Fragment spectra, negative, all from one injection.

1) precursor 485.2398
67.0191:3 87.0087:8[C3H3O3-] 111.0088:100[C5H3O3-] 173.0091:5[C6H5O6-]
Ion C24H37O10-, likely [M-H]- of C24H38O10; structure open. Likely class: Carboxylic acids and derivatives. CE 27.5.

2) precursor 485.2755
61.9882:3 108.9422:2 147.8378:2 165.1283:21[C11H17O-] 247.2064:16[C17H27O-] 273.1856:6[C18H25O2-] 285.8210:2 291.1968:100[C18H27O3-] 354.1214:3
Composition C25H41O9-; not identified further. CE 27.5.

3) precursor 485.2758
59.0140:5[C2H3O2-] 85.0296:23[C4H5O2-] 87.0089:7[C3H3O3-] 92.1017:2 111.0089:5[C5H3O3-] 127.0401:10[C6H7O3-] 191.0563:100[C7H11O6-] 195.1397:7[C12H19O2-] 293.2119:10[C18H29O3-] 311.2231:77[C18H31O4-]
Ion C25H41O9-, likely [M-H]- of C25H42O9; structure open. CE 27.5.

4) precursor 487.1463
59.0139:4[C2H3O2-] 96.9601:11 119.0502:100[C8H7O-] 145.0296:7[C9H5O2-] 161.0610:2 163.0401:77[C9H7O3-] 205.0507:2 325.0924:10[C15H17O8-]
Ion C21H27O13-, likely [M-H]- of C21H28O13; structure open. CE 27.5.

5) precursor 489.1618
59.0138:44[C2H3O2-] 71.0138:17[C3H3O2-] 87.0087:12[C3H3O3-] 89.0244:16[C3H5O3-] 99.0087:13[C4H3O3-] 101.0244:9[C4H5O3-] 115.0403:12[C5H7O3-] 119.0505:9[C8H7O-] 134.0375:53[C8H6O2-•] 135.0451:10[C8H7O2-] 136.0528:11[C8H8O2-•] 137.0249:10[C7H5O3-] 149.0609:21[C9H9O2-] 178.0274:38[C9H6O4-•] 193.0509:100[C10H9O4-] 195.0665:86[C10H11O4-] 429.1409:10[C19H25O11-] 489.1629:58[C21H29O13- precursor]
Composition C21H29O13-; not identified further. CE 27.5.

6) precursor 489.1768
119.0503:5[C8H7O-] 121.0295:3 135.0453:4 161.0610:4[C10H9O2-] 162.0687:40[C10H10O2-•] 163.0763:3 164.0481:2 174.0687:7 175.0768:4[C11H11O2-] 176.0483:3 297.1137:49[C18H17O4-] 309.1135:22[C19H17O4-] 327.1242:100[C19H19O5-] 489.1782:5[C25H29O10- precursor]
Ion C25H29O10-, likely [M-H]- of C25H30O10; structure open. CE 27.5.

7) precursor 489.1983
55.0188:3 57.0345:6[C3H5O-] 59.0138:100[C2H3O2-] 71.0137:61[C3H3O2-] 73.0293:24[C3H5O2-] 83.0137:17[C4H3O2-] 85.0293:29[C4H5O2-] 89.0243:13[C3H5O3-] 95.0138:3 99.0085:11[C4H3O3-] 101.0242:59[C4H5O3-] 113.0244:24[C5H5O3-] 119.0348:3 125.0244:3 159.0301:3 161.0455:27[C6H9O5-] 283.1188:47[C14H19O6-] 429.1764:86[C20H29O10-]
Composition C22H33O12-; not identified further. Likely class: Organooxygen compounds. CE 27.5.

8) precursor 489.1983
59.0139:100[C2H3O2-] 71.0138:21[C3H3O2-] 73.0295:28[C3H5O2-] 85.0295:9[C4H5O2-] 87.0088:10[C3H3O3-] 87.0452:4 89.0243:21[C3H5O3-] 101.0244:37[C4H5O3-] 103.0401:17[C4H7O3-] 115.0402:8[C5H7O3-] 119.0351:9[C4H7O4-] 131.0350:11[C5H7O4-] 143.0348:11[C6H7O4-] 145.0509:4[C6H9O4-] 163.0613:45[C6H11O5-] 205.0722:19[C8H13O6-] 265.0933:5[C10H17O8-] 429.1768:9[C20H29O10-]
Composition C22H33O12-; not identified further. Likely class: Organooxygen compounds. CE 27.5.

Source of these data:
Study organism: Cycas revoluta
Mass spectrometer: Q Exactive
Dataset: Reference metabolome of Cycas revoluta, several tissues, redundant spectra removed
